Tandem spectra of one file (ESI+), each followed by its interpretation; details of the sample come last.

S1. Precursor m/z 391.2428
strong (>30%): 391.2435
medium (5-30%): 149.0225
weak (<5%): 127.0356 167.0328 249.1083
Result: Ion C21H36NaO5+, likely [M+Na]+ of C21H36O5; structure open. Retention 532 s.
Chance of each structure for C21H36O5 [M+Na]+: 0.13 CCCCCCCc1ccc(OCCOCCOCCOCCO)cc1 (in silico) | 0.07 OCCCCCCCCCc1ccc(OCCOCCOCCO)cc1 (in silico) | 0.80 none of these
Peak formulas, by exact mass: 127.0356 C4H8NaO3+ | 149.0225 C8H5O3+ | 167.0328 C8H7O4+ | 249.1083 C12H18NaO4+ | 391.2435 C21H36NaO5+ (precursor)

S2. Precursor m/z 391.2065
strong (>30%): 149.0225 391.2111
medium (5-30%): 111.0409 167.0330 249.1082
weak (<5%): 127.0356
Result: Composition C20H32NaO6+; not identified further. Retention 533 s.
Peak formulas, by exact mass: 111.0409 C4H8NaO2+ | 127.0356 C4H8NaO3+ | 149.0225 C8H5O3+ | 167.0330 C8H7O4+ | 249.1082 C12H18NaO4+ | 391.2111 C20H32NaO6+ (precursor)

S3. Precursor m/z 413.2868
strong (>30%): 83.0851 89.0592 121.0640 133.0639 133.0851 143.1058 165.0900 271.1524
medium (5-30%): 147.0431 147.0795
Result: Ion C23H41O6+, likely [M+H]+ of C23H40O6; structure open. Retention 533 s.
Peak formulas, by exact mass: 83.0851 C6H11+ | 121.0640 C8H9O+ | 133.0639 C9H9O+ | 143.1058 C8H15O2+ | 147.0431 C9H7O2+ | 147.0795 C10H11O+ | 165.0900 C10H13O2+ | 271.1524 C14H23O5+

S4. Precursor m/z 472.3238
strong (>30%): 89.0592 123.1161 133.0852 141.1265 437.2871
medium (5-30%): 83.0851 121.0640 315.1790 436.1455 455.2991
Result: Ion C25H46NO7+, likely [M+NH4]+ of C25H42O7; structure open. Retention 535 s.
Peak formulas, by exact mass: 83.0851 C6H11+ | 121.0640 C8H9O+ | 123.1161 C9H15+ | 141.1265 C9H17O+ | 315.1790 C16H27O6+ | 437.2871 C25H41O6+ loss of H2O + NH3

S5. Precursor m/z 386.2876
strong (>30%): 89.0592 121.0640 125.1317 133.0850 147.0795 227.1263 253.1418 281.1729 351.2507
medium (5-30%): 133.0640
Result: Ion C21H40NO5+, likely [M+NH4]+ of C21H36O5; structure open. Retention 550 s.
Peak formulas, by exact mass: 121.0640 C8H9O+ | 125.1317 C9H17+ | 133.0640 C9H9O+ | 147.0795 C10H11O+ | 227.1263 C12H19O4+ | 351.2507 C21H35O4+ loss of H2O + NH3

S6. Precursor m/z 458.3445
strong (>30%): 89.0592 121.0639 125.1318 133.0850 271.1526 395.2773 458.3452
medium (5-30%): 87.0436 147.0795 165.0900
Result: Ion C25H48NO6+, likely [M+NH4]+ of C25H44O6; structure open. Retention 553 s.
Peak formulas, by exact mass: 87.0436 C4H7O2+ | 121.0639 C8H9O+ | 125.1318 C9H17+ | 147.0795 C10H11O+ | 165.0900 C10H13O2+ | 271.1526 C14H23O5+ | 395.2773 C23H39O5+ loss of C2H9NO | 458.3452 C25H48NO6+ (precursor)

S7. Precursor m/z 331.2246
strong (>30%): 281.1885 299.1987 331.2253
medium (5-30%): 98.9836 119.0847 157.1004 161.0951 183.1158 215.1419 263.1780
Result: Composition C21H31O3+; not identified further. Retention 554 s.
Peak formulas, by exact mass: 119.0847 C9H11+ | 157.1004 C12H13+ | 161.0951 C11H13O+ | 183.1158 C14H15+ | 215.1419 C15H19O+ | 263.1780 C20H23+ loss of CH8O3 | 281.1885 C20H25O+ loss of CH6O2 | 299.1987 C20H27O2+ loss of CH4O | 331.2253 C21H31O3+ (precursor)

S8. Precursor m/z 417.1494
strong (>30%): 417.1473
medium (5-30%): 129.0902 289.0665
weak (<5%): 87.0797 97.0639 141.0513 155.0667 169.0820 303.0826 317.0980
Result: Ion C20H26NaO8+, likely [M+Na]+ of C20H26O8; structure open. Retention 555 s.
Peak formulas, by exact mass: 87.0797 C5H11O+ | 97.0639 C6H9O+ | 129.0902 C7H13O2+ | 141.0513 C5H10NaO3+ | 155.0667 C6H12NaO3+ | 169.0820 C7H14NaO3+ | 289.0665 C13H14NaO6+ | 303.0826 C14H16NaO6+ | 317.0980 C15H18NaO6+ | 417.1473 C20H26NaO8+ (precursor)

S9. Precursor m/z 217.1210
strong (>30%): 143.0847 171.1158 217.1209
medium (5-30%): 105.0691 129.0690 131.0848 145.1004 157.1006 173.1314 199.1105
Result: Level 3: related to the [M+H]+ ion of Dehydrocostus lactone, C=C1C(=O)OC2C1CCC(=C)C1CCC(=C)C12, with -CH2 (-14.0157 Da). That gives C14H16O2 ([M+H]+). Likely change: one CH2 fewer (demethylated form or lower homolog). Treat the relationship as a lead only. Retention 557 s.
Peak formulas, by exact mass: 105.0691 C8H9+ | 129.0690 C10H9+ loss of C4H8O2 | 131.0848 C10H11+ loss of C4H6O2 | 143.0847 C11H11+ loss of C3H6O2 | 145.1004 C11H13+ loss of C3H4O2 | 157.1006 C12H13+ loss of C2H4O2 | 171.1158 C13H15+ loss of CH2O2 | 173.1314 C13H17+ loss of CO2 | 199.1105 C14H15O+ loss of H2O | 217.1209 C14H17O2+ (precursor)

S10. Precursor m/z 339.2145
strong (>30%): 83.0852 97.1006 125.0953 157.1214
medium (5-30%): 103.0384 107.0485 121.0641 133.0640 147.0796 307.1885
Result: Composition C19H31O5+; not identified further. Retention 560 s.
Peak formulas, by exact mass: 83.0852 C6H11+ | 97.1006 C7H13+ | 103.0384 C4H7O3+ | 107.0485 C7H7O+ | 121.0641 C8H9O+ | 125.0953 C8H13O+ | 133.0640 C9H9O+ | 147.0796 C10H11O+ | 157.1214 C9H17O2+ | 307.1885 C18H27O4+ loss of CH4O

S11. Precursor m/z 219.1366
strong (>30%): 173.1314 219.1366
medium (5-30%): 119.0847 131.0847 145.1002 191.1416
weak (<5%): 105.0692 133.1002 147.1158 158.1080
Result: Composition C14H19O2+; not identified further. Retention 562 s.
Peak formulas, by exact mass: 105.0692 C8H9+ | 119.0847 C9H11+ | 131.0847 C10H11+ loss of C4H8O2 | 145.1002 C11H13+ loss of C3H6O2 | 147.1158 C11H15+ loss of C3H4O2 | 173.1314 C13H17+ loss of CH2O2 | 191.1416 C13H19O+ loss of CO | 219.1366 C14H19O2+ (precursor)

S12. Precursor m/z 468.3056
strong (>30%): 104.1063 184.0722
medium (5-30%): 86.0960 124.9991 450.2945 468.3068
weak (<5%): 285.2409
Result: LPC 14:0, C22H46NO7P, [M+H]+; lysophosphatidylcholine by its class-specific fragments. The spectrum gives chain length, not branching or attachment site. Retention 563 s.
Peak formulas, by exact mass: 86.0960 C5H12N+ | 104.1063 C5H14NO+ | 124.9991 C2H6O4P+ | 184.0722 C5H15NO4P+ | 450.2945 C22H45NO6P+ loss of H2O | 468.3068 C22H47NO7P+ (precursor)

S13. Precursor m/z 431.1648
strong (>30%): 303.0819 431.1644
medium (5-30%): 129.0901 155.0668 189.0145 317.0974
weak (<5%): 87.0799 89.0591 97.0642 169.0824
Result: Ion C21H28NaO8+, likely [M+Na]+ of C21H28O8; structure open. Class: Carboxylic acids and derivatives. Retention 567 s.
Peak formulas, by exact mass: 87.0799 C5H11O+ | 89.0591 C4H9O2+ | 97.0642 C6H9O+ | 129.0901 C7H13O2+ | 155.0668 C6H12NaO3+ | 169.0824 C7H14NaO3+ | 189.0145 C8H6NaO4+ | 303.0819 C14H16NaO6+ | 317.0974 C15H18NaO6+ | 431.1644 C21H28NaO8+ (precursor)

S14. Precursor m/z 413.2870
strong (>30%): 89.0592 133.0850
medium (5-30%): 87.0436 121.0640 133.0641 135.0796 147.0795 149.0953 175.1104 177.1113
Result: Ion C23H41O6+, likely [M+H]+ of C23H40O6; structure open. Retention 569 s.
Peak formulas, by exact mass: 87.0436 C4H7O2+ | 121.0640 C8H9O+ | 133.0641 C9H9O+ | 135.0796 C9H11O+ | 147.0795 C10H11O+ | 149.0953 C10H13O+ | 175.1104 C12H15O+

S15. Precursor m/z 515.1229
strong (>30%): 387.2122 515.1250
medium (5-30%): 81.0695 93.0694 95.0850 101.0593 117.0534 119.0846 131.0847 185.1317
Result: Unassigned. Retention 570 s.

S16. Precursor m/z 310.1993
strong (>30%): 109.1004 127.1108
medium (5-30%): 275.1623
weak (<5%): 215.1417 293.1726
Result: Composition C17H28NO4+; not identified further. Retention 572 s.
Peak formulas, by exact mass: 109.1004 C8H13+ | 127.1108 C8H15O+ | 275.1623 C17H23O3+ loss of H2O + NH3

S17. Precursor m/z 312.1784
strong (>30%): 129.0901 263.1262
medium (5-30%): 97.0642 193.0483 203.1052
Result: Ion C16H26NO5+, likely [M+NH4]+ of C16H22O5; structure open. Retention 574 s.
Chance of each structure for C16H22O5 [M+NH4]+: 0.18 COC(=O)CCC(C)(C)c1ccc(OCC(=O)OC)cc1 | 0.04 methyl 6-[4-(2-methoxy-2-oxoethyl)phenoxy]hexanoate, COC(=O)CCCCCOc1ccc(CC(=O)OC)cc1 | 0.78 none of these
Peak formulas, by exact mass: 97.0642 C6H9O+ | 129.0901 C7H13O2+ | 203.1052 C13H15O2+ | 263.1262 C15H19O4+ loss of CH7NO

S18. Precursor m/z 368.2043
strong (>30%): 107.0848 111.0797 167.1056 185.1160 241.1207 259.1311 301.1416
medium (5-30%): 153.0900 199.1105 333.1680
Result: Ion C19H30NO6+, likely [M+NH4]+ of C19H26O6; structure open. Retention 576 s.
Peak formulas, by exact mass: 107.0848 C8H11+ | 111.0797 C7H11O+ | 153.0900 C9H13O2+ | 167.1056 C10H15O2+ | 185.1160 C10H17O3+ | 199.1105 C14H15O+ | 241.1207 C16H17O2+ | 259.1311 C16H19O3+ | 301.1416 C18H21O4+ loss of CH9NO2 | 333.1680 C19H25O5+ loss of H2O + NH3

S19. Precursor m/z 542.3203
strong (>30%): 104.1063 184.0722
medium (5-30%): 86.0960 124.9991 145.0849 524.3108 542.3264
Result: Lipid: LPC 20:5 (C28H48NO7P, [M+H]+). The chain is known only by its carbons and double bonds. Retention 577 s.
Peak formulas, by exact mass: 86.0960 C5H12N+ | 104.1063 C5H14NO+ | 124.9991 C2H6O4P+ | 145.0849 C7H13O3+ | 184.0722 C5H15NO4P+ | 524.3108 C28H47NO6P+ loss of H2O | 542.3264 C28H49NO7P+ (precursor)

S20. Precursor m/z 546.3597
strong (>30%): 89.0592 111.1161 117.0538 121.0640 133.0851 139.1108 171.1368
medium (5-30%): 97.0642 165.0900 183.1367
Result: Ion C28H52NO9+, likely [M+NH4]+ of C28H48O9; structure open. Retention 583 s.
Peak formulas, by exact mass: 89.0592 C4H9O2+ | 97.0642 C6H9O+ | 111.1161 C8H15+ | 117.0538 C5H9O3+ | 121.0640 C8H9O+ | 133.0851 C6H13O3+ | 139.1108 C9H15O+ | 165.0900 C10H13O2+ | 171.1368 C10H19O2+ | 183.1367 C11H19O2+

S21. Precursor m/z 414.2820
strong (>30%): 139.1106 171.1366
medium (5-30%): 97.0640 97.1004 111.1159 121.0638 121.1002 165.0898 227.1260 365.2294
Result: Ion C22H40NO6+, likely [M+NH4]+ of C22H36O6; structure open. Retention 585 s.
Peak formulas, by exact mass: 97.0640 C6H9O+ | 97.1004 C7H13+ | 111.1159 C8H15+ | 121.0638 C8H9O+ | 121.1002 C9H13+ | 139.1106 C9H15O+ | 165.0898 C10H13O2+ | 171.1366 C10H19O2+ | 227.1260 C12H19O4+ | 365.2294 C21H33O5+ loss of CH7NO

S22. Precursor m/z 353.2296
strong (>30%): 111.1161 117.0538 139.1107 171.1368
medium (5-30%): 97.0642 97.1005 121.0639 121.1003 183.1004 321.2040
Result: Ion C20H33O5+, likely [M+H]+ of C20H32O5; structure open. Retention 585 s.
Peak formulas, by exact mass: 97.0642 C6H9O+ | 97.1005 C7H13+ | 111.1161 C8H15+ | 117.0538 C5H9O3+ | 121.0639 C8H9O+ | 121.1003 C9H13+ | 139.1107 C9H15O+ | 171.1368 C10H19O2+ | 183.1004 C10H15O3+ | 321.2040 C19H29O4+ loss of CH4O

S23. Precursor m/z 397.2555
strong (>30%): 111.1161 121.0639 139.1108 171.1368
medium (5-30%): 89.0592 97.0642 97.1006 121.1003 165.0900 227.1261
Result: Ion C22H37O6+, likely [M+H]+ of C22H36O6; structure open. Retention 586 s.
Peak formulas, by exact mass: 97.0642 C6H9O+ | 97.1006 C7H13+ | 111.1161 C8H15+ | 121.0639 C8H9O+ | 121.1003 C9H13+ | 139.1108 C9H15O+ | 165.0900 C10H13O2+ | 171.1368 C10H19O2+ | 227.1261 C12H19O4+

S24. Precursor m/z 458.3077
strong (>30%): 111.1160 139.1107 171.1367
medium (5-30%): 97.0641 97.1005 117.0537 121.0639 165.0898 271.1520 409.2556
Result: Ion C24H44NO7+, likely [M+NH4]+ of C24H40O7; structure open. Retention 586 s.
Peak formulas, by exact mass: 97.0641 C6H9O+ | 97.1005 C7H13+ | 111.1160 C8H15+ | 117.0537 C5H9O3+ | 121.0639 C8H9O+ | 139.1107 C9H15O+ | 165.0898 C10H13O2+ | 171.1367 C10H19O2+ | 271.1520 C14H23O5+ | 409.2556 C23H37O6+ loss of CH7NO

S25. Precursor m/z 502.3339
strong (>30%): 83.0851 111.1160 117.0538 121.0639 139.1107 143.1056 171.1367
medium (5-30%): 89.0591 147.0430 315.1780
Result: Ion C26H48NO8+, likely [M+NH4]+ of C26H44O8; structure open. Retention 587 s.
Peak formulas, by exact mass: 83.0851 C6H11+ | 89.0591 C4H9O2+ | 111.1160 C8H15+ | 117.0538 C5H9O3+ | 121.0639 C8H9O+ | 139.1107 C9H15O+ | 143.1056 C8H15O2+ | 147.0430 C9H7O2+ | 171.1367 C10H19O2+ | 315.1780 C16H27O6+

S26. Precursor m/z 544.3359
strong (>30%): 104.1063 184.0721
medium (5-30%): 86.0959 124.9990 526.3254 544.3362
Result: Fragments are those of a lysophosphatidylcholine. Mass fits LPC 20:4, C28H50NO7P, as [M+H]+. Double-bond position and branching are not determined. Retention 589 s.
Peak formulas, by exact mass: 86.0959 C5H12N+ | 104.1063 C5H14NO+ | 124.9990 C2H6O4P+ | 184.0721 C5H15NO4P+ | 526.3254 C28H49NO6P+ loss of H2O | 544.3362 C28H51NO7P+ (precursor)

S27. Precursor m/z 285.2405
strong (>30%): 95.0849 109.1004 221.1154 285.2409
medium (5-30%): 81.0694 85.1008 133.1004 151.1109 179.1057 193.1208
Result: Composition C17H33O3+; not identified further. Retention 592 s.
Peak formulas, by exact mass: 81.0694 C6H9+ | 85.1008 C6H13+ | 95.0849 C7H11+ | 109.1004 C8H13+ | 133.1004 C10H13+ | 151.1109 C10H15O+ | 285.2409 C17H33O3+ (precursor)

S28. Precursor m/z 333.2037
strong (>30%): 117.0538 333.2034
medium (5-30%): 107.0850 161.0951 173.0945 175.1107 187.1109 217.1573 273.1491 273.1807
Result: Composition C20H29O4+; not identified further. Retention 595 s.
Peak formulas, by exact mass: 107.0850 C8H11+ | 117.0538 C5H9O3+ | 161.0951 C11H13O+ | 173.0945 C12H13O+ | 175.1107 C12H15O+ | 187.1109 C13H15O+ | 217.1573 C15H21O+ | 333.2034 C20H29O4+ (precursor)

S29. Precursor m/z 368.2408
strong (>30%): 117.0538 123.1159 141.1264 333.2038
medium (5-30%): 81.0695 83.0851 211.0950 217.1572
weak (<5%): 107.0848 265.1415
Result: Ion C20H34NO5+, likely [M+NH4]+ of C20H30O5; structure open. Retention 597 s.
Peak formulas, by exact mass: 81.0695 C6H9+ | 83.0851 C6H11+ | 107.0848 C8H11+ | 117.0538 C5H9O3+ | 123.1159 C9H15+ | 141.1264 C9H17O+ | 211.0950 C11H15O4+ | 217.1572 C15H21O+ | 333.2038 C20H29O4+ loss of H2O + NH3

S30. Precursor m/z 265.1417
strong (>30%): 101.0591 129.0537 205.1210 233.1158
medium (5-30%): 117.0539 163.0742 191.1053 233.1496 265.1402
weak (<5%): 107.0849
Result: Composition C15H21O4+; not identified further. Retention 597 s.
Peak formulas, by exact mass: 101.0591 C5H9O2+ | 107.0849 C8H11+ | 117.0539 C5H9O3+ | 129.0537 C6H9O3+ | 163.0742 C10H11O2+ | 191.1053 C12H15O2+ loss of C3H6O2 | 205.1210 C13H17O2+ loss of C2H4O2 | 233.1158 C14H17O3+ loss of CH4O | 265.1402 C15H21O4+ (precursor)

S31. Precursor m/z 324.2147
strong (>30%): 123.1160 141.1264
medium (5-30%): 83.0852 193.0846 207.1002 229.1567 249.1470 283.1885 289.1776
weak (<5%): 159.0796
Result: Composition C18H30NO4+; not identified further. Retention 598 s.
Peak formulas, by exact mass: 83.0852 C6H11+ | 123.1160 C9H15+ | 141.1264 C9H17O+ | 159.0796 C11H11O+ | 193.0846 C11H13O3+ | 207.1002 C12H15O3+ | 229.1567 C16H21O+ loss of C2H9NO3 | 249.1470 C15H21O3+ loss of C3H9NO | 283.1885 C16H27O4+ loss of C2H3N | 289.1776 C18H25O3+ loss of H2O + NH3

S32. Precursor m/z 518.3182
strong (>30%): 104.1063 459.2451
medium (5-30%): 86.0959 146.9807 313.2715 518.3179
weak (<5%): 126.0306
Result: LPC 16:0, C24H50NO7P, [M+Na]+ (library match). The spectrum gives chain length, not branching or attachment site. Retention 599 s.
Peak formulas, by exact mass: 86.0959 C5H12N+ | 104.1063 C5H14NO+ | 146.9807 C2H5NaO4P+ | 313.2715 C19H37O3+ | 459.2451 C21H41NaO7P+ loss of C3H9N | 518.3179 C24H50NNaO7P+ (precursor)

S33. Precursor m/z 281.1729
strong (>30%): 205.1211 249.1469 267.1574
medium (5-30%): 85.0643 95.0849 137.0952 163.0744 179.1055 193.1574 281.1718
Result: Ion C16H25O4+, likely [M+H]+ of C16H24O4; structure open. Retention 599 s.
Peak formulas, by exact mass: 85.0643 C5H9O+ | 95.0849 C7H11+ | 137.0952 C9H13O+ | 163.0744 C10H11O2+ | 179.1055 C11H15O2+ | 193.1574 C13H21O+ loss of C3H4O3 | 205.1211 C13H17O2+ loss of C3H8O2 | 249.1469 C15H21O3+ loss of CH4O | 267.1574 C15H23O4+ loss of CH2 | 281.1718 C16H25O4+ (precursor)

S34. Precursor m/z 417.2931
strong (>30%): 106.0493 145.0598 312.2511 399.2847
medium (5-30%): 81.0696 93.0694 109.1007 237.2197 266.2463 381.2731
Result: Ion C21H41N2O6+, likely [M+H]+ of C21H40N2O6; structure open. Retention 599 s.
Chance of each structure for C21H40N2O6 [M+H]+: 0.12 CCCCCCCCCCCCCC(O)CC(=O)NCC(=O)NC(CO)C(=O)O (in silico) | 0.06 CC(C)CCCCCCCCCCC(O)CC(=O)NCC(=O)NC(CO)C(=O)O (in silico) | 0.82 none of these
Peak formulas, by exact mass: 81.0696 C6H9+ | 93.0694 C7H9+ | 106.0493 C3H8NO3+ | 109.1007 C8H13+ | 145.0598 C5H9N2O3+ | 237.2197 C16H29O+ | 266.2463 C17H32NO+ | 312.2511 C18H34NO3+ | 381.2731 C21H37N2O4+ loss of 2 H2O

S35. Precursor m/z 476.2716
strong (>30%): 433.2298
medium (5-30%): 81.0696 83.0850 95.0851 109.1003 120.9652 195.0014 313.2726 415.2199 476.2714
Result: [M+Na]+ of C21H44NO7P. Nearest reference: LPE 16:0; the fit is partial. Class: lysophosphatidylethanolamine. Retention 600 s.
Peak formulas, by exact mass: 81.0696 C6H9+ | 83.0850 C6H11+ | 95.0851 C7H11+ | 109.1003 C8H13+ | 195.0014 C3H9NaO6P+ | 313.2726 C19H37O3+ | 433.2298 C19H39NaO7P+ loss of C2H5N | 476.2714 C21H44NNaO7P+ (precursor)

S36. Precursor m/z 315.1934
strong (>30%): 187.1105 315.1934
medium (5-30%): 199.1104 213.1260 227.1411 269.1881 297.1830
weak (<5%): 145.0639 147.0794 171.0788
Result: [M+H]+ of C20H26O3. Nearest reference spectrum 1,4a-dimethyl-9-oxo-7-propan-2-yl-3,4,10,10a-tetrahydro-2H-phenanthrene-1-carboxylic acid, CC(C)c1ccc2c(c1)C(=O)CC1C(C)(C(=O)O)CCCC21C; the fit is partial, so an isomer is as likely. Belongs to Prenol lipids. Retention 602 s.
Peak formulas, by exact mass: 145.0639 C10H9O+ | 147.0794 C10H11O+ | 171.0788 C12H11O+ | 187.1105 C13H15O+ | 199.1104 C14H15O+ | 213.1260 C15H17O+ | 227.1411 C16H19O+ loss of C4H8O2 | 269.1881 C19H25O+ loss of CH2O2 | 315.1934 C20H27O3+ (precursor)

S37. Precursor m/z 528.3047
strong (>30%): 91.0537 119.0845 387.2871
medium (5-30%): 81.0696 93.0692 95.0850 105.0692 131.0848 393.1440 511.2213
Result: lysophosphatidylethanolamine; LPE 22:5; C27H46NO7P; [M+H]+. Retention 603 s.
Peak formulas, by exact mass: 81.0696 C6H9+ | 91.0537 C7H7+ | 93.0692 C7H9+ | 95.0850 C7H11+ | 105.0692 C8H9+ | 119.0845 C9H11+ | 131.0848 C10H11+ | 387.2871 C25H39O3+

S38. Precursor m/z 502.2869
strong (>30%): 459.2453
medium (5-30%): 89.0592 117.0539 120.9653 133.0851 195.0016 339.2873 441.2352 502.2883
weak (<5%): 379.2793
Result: [M+Na]+ of C23H46NO7P. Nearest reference: LPE 18:1; the fit is partial. Class: lysophosphatidylethanolamine. Retention 604 s.
Peak formulas, by exact mass: 195.0016 C3H9NaO6P+ | 339.2873 C21H39O3+ | 379.2793 C21H40NaO4+ | 441.2352 C21H39NaO6P+ loss of C2H7NO | 459.2453 C21H41NaO7P+ loss of C2H5N | 502.2883 C23H46NNaO7P+ (precursor)

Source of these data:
Source given for the study: environmental samples
Instrument: Q Exactive
Extract: PPL solid-phase extraction
Setting: BEAST 2018 mesocosm experiment
Bloom: 3
Material: seawater dissolved organic matter
Dataset: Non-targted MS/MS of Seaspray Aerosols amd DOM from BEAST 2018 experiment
Keywords: DOM, Seaspray, Aerosol
